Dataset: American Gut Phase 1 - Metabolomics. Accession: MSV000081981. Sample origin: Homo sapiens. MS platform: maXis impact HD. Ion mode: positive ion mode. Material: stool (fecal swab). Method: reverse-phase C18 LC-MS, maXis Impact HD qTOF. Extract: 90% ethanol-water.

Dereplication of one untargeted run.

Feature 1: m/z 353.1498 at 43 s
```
112.0191/0.08
120.0740/0.07
149.0682/0.10
149.1321/0.07
165.0607/0.19
166.0867/0.49 C9H12NO2+
185.0919/0.07 C8H13N2O3+
188.0698/1.00 C11H10NO2+
190.0455/0.07
197.0715/0.10 C12H9N2O+
199.0863/0.07 C12H11N2O+
206.1000/0.07
206.9629/0.08
219.0863/0.10
223.1074/0.07 C11H15N2O3+
229.0990/0.09
237.0997/0.07
238.0866/0.07 C15H12NO2+
267.1380/0.09 C18H19O2+ loss of C2H2N2O2
285.0246/0.09
289.0421/0.07
296.0496/0.08
296.8571/0.08
306.3751/0.07
308.1168/0.08
309.1256/0.08
329.1326/0.08
332.9800/0.11
```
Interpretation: Ion formula C20H21N2O4+; adduct and structure open.

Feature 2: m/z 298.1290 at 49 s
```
83.0904/0.03
85.0283/0.03
86.0592/0.02
87.0313/0.03
91.0530/0.03
120.0774/0.09
121.0859/0.03
131.0565/0.08
132.0797/0.08
134.0971/0.04
142.0656/0.03
152.0535/0.08
156.0816/0.05 C11H10N+
166.0869/0.12 C9H12NO2+
178.0880/0.06
181.0351/0.02
186.0992/0.04
198.0898/0.04
216.0999/0.05
224.0135/0.03
227.0892/0.03
234.1123/0.31 C13H16NO3+ loss of CH2O2 + H2O
252.1238/0.08 C13H18NO4+ loss of CH2O2
262.1065/0.24 C14H16NO4+ loss of 2 H2O
263.1096/0.05
280.1186/1.00 C14H18NO5+ loss of H2O
281.1201/0.10
298.1274/0.22 precursor
```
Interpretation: C14H20NO6+; most likely C14H19NO6 as [M+H]+. No structure assigned. Class: Carboxylic acids and derivatives.
Structure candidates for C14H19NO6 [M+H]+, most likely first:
O=C(O)C(Cc1ccccc1)NCC1(O)OCC(O)C1O, p=0.24
O=C(O)C(Cc1ccccc1)NCC(=O)C(O)C(O)CO, p=0.19
not listed, p=0.57

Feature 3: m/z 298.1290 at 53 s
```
87.0413/0.01
91.0553/0.02
120.0808/0.10 C8H10N+
130.0658/0.05 C9H8N+
131.0565/0.07
132.0809/0.08 C9H10N+
134.0964/0.02
144.0809/0.04 C10H10N+
149.0606/0.01 C9H9O2+
152.0563/0.02
156.0807/0.03 C11H10N+
162.0913/0.03 C10H12NO+
166.0867/0.03 C9H12NO2+
170.0948/0.01
178.0844/0.01
198.0894/0.04
216.1030/0.04
234.1127/0.35 C13H16NO3+ loss of CH2O2 + H2O
235.1182/0.05
244.0985/0.02
252.1233/0.06 C13H18NO4+ loss of CH2O2
253.1268/0.02
262.1080/0.29 C14H16NO4+ loss of 2 H2O
263.1093/0.07
280.1186/1.00 C14H18NO5+ loss of H2O
281.1232/0.14
282.1247/0.02
298.1270/0.15
```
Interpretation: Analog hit: a known compound | O=CC(NC(Cc1ccccc1)C(=O)O)C(O)C(O)C(O)CO | [M+H]+ | delta -30.0106 | -CH2O. 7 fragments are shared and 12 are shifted. Ion C14H20NO6+, neutral C14H19NO6. The scaffold is a hypothesis.

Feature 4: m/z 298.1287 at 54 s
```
91.0557/0.02
115.0550/0.01
120.0806/0.11 C8H10N+
130.0658/0.03
131.0565/0.07
132.0795/0.05
144.0794/0.02
152.0568/0.03
155.0835/0.01
156.0795/0.03
162.0915/0.03
166.0871/0.02
170.0969/0.02
174.0942/0.01
178.0872/0.02
198.0907/0.03
216.1017/0.06 C13H14NO2+ loss of CH6O4
234.1124/0.30 C13H16NO3+ loss of CH2O2 + H2O
235.1162/0.04
244.0972/0.02
252.1229/0.05 C13H18NO4+ loss of CH2O2
253.1315/0.02
262.1078/0.28 C14H16NO4+ loss of 2 H2O
263.1089/0.06
280.1180/1.00 C14H18NO5+ loss of H2O
281.1208/0.16
282.1230/0.02
298.1295/0.11 precursor
```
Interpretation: C14H20NO6+; most likely C14H19NO6 as [M+H]+. No structure assigned. Class: Carboxylic acids and derivatives.
Structure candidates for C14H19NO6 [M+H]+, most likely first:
O=C(O)C(Cc1ccccc1)NCC1(O)OCC(O)C1O, p=0.24
O=C(O)C(Cc1ccccc1)NCC(=O)C(O)C(O)CO, p=0.19
not listed, p=0.57

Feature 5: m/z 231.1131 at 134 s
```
102.0565/0.02
115.0542/0.01
118.0659/0.01
129.0709/0.01
130.0652/0.09 C9H8N+ indolylmethyl (quinolinium)
131.0892/0.01
143.0740/0.15
144.0799/0.06
146.0599/0.03 C9H8NO+ loss of C4H7NO
154.0639/0.06
155.0638/0.01
156.0806/0.04
157.0897/0.06
158.0961/1.00 C11H12N+ loss of C2H3NO2
159.0994/0.09
167.0745/0.04
168.0807/0.16 C12H10N+ loss of CH5NO2
169.0843/0.03
170.0625/0.01
170.0961/0.02 C12H12N+ loss of CH3NO2
185.1063/0.03
187.1266/0.01
188.0702/0.21 C11H10NO2+ loss of C2H5N
189.0731/0.02
196.0738/0.02
214.0859/0.39 C13H12NO2+ loss of NH3
215.0909/0.07
231.1134/0.67 precursor
```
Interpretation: Level 2: Tetrahydroharman-3-carboxylic acid | C13H14N2O2 | [M+H]+ | CC1NC(C(=O)O)Cc2c1[nH]c1ccccc21. (Alkaloids and derivatives / Harmala alkaloids)

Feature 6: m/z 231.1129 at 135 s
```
102.0541/0.02 C4H8NO2+
118.0643/0.01
130.0650/0.12 C9H8N+ indolylmethyl (quinolinium)
132.0816/0.01
143.0730/0.10 C10H9N+•
144.0796/0.06
146.0602/0.06 C9H8NO+ loss of C4H7NO
148.0587/0.01
154.0647/0.07 C11H8N+ loss of C2H7NO2
156.0822/0.02
157.0880/0.06
158.0962/1.00 C11H12N+ loss of C2H3NO2
159.0995/0.14
167.0735/0.03
168.0814/0.19 C12H10N+ loss of CH5NO2
169.0868/0.03
170.0960/0.03 C12H12N+ loss of CH3NO2
185.1063/0.02
187.1214/0.02
188.0701/0.23 C11H10NO2+ loss of C2H5N
189.0728/0.01
196.0768/0.02
214.0866/0.43 C13H12NO2+ loss of NH3
215.0899/0.05
231.1131/0.75 precursor
```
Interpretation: Neutral formula C13H14N2O2 ([M+H]+); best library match Tetrahydroharman-3-carboxylic acid, SMILES CC1NC(C(=O)O)Cc2c1[nH]c1ccccc21. (Harmala alkaloids)

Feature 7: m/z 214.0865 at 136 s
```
115.9775/0.02
118.0652/0.01
122.0990/0.02
130.0650/0.04 C9H8N+ loss of C4H4O2
137.0974/0.01
143.0620/0.02
144.0766/0.03
145.0419/0.02
154.0295/0.03
154.0656/0.60 C11H8N+ loss of C2H4O2
154.1863/0.01
155.0709/0.10
161.9850/0.01
167.0737/0.20 C12H9N+•
168.0810/1.00 C12H10N+ loss of CH2O2
168.1091/0.03
169.0570/0.03
169.0864/0.15
170.0603/0.04
170.0962/0.08 C12H12N+ loss of CO2
171.1022/0.04
172.0770/0.07
179.0371/0.02
185.0252/0.03
196.0753/0.14 C13H10NO+ loss of H2O
197.0797/0.04
197.1228/0.02
214.0851/0.75 precursor
```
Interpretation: C13H12NO2+; most likely C13H11NO2 as [M+H]+. No structure assigned.
Structure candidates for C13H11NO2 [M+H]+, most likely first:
5-(1H-indol-3-yl)penta-2,4-dienoic acid, O=C(O)C=CC=Cc1c[nH]c2ccccc12, p=0.07
2-(3H-pyrrolo[1,2-a]indol-3-yl)acetic acid, O=C(O)CC1C=Cn2c1cc1ccccc12, p=0.05
not listed, p=0.88

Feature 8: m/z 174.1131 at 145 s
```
86.0552/0.01
86.0962/0.78 C5H12N+ loss of C3H4O3
87.0994/0.03
128.1065/1.00 C7H14NO+ loss of CH2O2
129.1097/0.10
130.1143/0.02
131.9726/0.01
132.0029/0.01
132.0663/0.01
132.1013/0.33 C6H14NO2+ loss of C2H2O
133.1094/0.03
138.8243/0.01
149.0448/0.02
150.0151/0.02
156.1028/0.12 C8H14NO2+ loss of H2O
161.1062/0.02
174.1118/0.10 precursor
```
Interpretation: Level 2: N-acetyl-l-leucine | C8H15NO3 | [M+H]+ | CC(=O)NC(CC(C)C)C(=O)O Could also be N-Acetyl-D-allo-isoleucine (CCC(C)C(NC(C)=O)C(=O)O). Class: Organic acids and derivatives / Carboxylic acids and derivatives.

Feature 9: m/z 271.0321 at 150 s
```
81.0683/0.02
91.0535/0.02
92.0499/0.09 C6H6N+ (*c1ccc(N)cc1)
97.0924/0.01
108.0435/0.15 C6H6NO+
109.0470/0.04
110.0616/0.03
112.1133/0.01
116.0267/0.03
135.1145/0.02
142.0760/0.03
143.0679/0.01
144.0778/0.01
156.0116/1.00 C6H6NO2S+ (*S(=O)(=O)c1ccc(N)cc1)
157.0137/0.12
161.0677/0.02
172.0086/0.01
177.9750/0.02
187.1072/0.01
191.0762/0.02
203.0357/0.01
217.1618/0.02
241.9278/0.01
249.0863/0.02
249.1200/0.01
253.2269/0.02
269.1922/0.02
271.0323/0.40 precursor
```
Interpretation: C9H10N4O2S2, seen as [M+H]+; assigned to sulfamethizole, Cc1nnc(NS(=O)(=O)c2ccc(N)cc2)s1. Class: Benzene and substituted derivatives.
Structure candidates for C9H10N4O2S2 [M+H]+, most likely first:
sulfamethizole, Cc1nnc(NS(=O)(=O)c2ccc(N)cc2)s1, p=0.91
not listed, p=0.09

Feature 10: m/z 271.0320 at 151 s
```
92.0494/0.09 C6H6N+ (*c1ccc(N)cc1)
93.0517/0.01
108.0443/0.12 C6H6NO+
109.0486/0.01
116.0272/0.02 C3H6N3S+
120.0572/0.02
156.0110/1.00 C6H6NO2S+ (*S(=O)(=O)c1ccc(N)cc1)
157.0147/0.07
158.0060/0.03
271.0322/0.42 precursor
```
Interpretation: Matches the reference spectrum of sulfamethizole. Formula C9H10N4O2S2, ion [M+H]+, structure Cc1nnc(NS(=O)(=O)c2ccc(N)cc2)s1. Belongs to Benzenoids / Benzene and substituted derivatives.

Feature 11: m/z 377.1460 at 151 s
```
81.0342/0.02 C5H5O+
89.0581/0.02
99.0430/0.02
107.1389/0.01
117.0554/0.01
118.0640/0.01
151.1007/0.01
157.0779/0.01
172.0880/0.12 C12H12O+•
173.0937/0.01
198.0671/0.05 C11H8N3O+
200.0798/0.02
213.0883/0.02
214.0979/0.01
216.0783/0.06 C13H12O3+•
226.9113/0.01
227.0520/0.01
233.1670/0.03
243.0878/0.45 C12H11N4O2+ (*n1c2nc(=O)[nH]c(=O)c-2nc2cc(C)c(C)cc21)
244.0892/0.06
244.1248/0.01
326.9864/0.01
341.2144/0.01
358.1335/0.01
359.1399/0.05
375.1979/0.01
375.2384/0.02
377.1454/1.00 precursor
```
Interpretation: C17H20N4O6, seen as [M+H]+; assigned to Riboflavin, Cc1cc2nc3c(=O)[nH]c(=O)nc-3n(CC(O)C(O)C(O)CO)c2cc1C. Class: Pteridines and derivatives.
Structure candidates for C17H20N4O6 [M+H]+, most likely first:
Riboflavin, Cc1cc2nc3c(=O)[nH]c(=O)nc-3n(CC(O)C(O)C(O)CO)c2cc1C, p=0.91
not listed, p=0.09

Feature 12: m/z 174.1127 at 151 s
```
77.0040/0.01
78.0006/0.02
86.0964/1.00 C5H12N+ loss of C3H4O3
87.0994/0.03
103.9558/0.02
110.0953/0.01
128.0706/0.02
128.1069/0.92 C7H14NO+ loss of CH2O2
129.1094/0.08
132.0039/0.01
132.1020/0.81 C6H14NO2+ loss of C2H2O
137.0540/0.02
156.1019/0.22 C8H14NO2+ loss of H2O
174.1118/0.27 precursor
```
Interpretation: C8H15NO3, seen as [M+H]+. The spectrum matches N-acetyl-l-leucine, CC(=O)NC(CC(C)C)C(=O)O (MSI level 2). A positional isomer or stereoisomer could give the same spectrum. Compound class: Organic acids and derivatives / Carboxylic acids and derivatives.
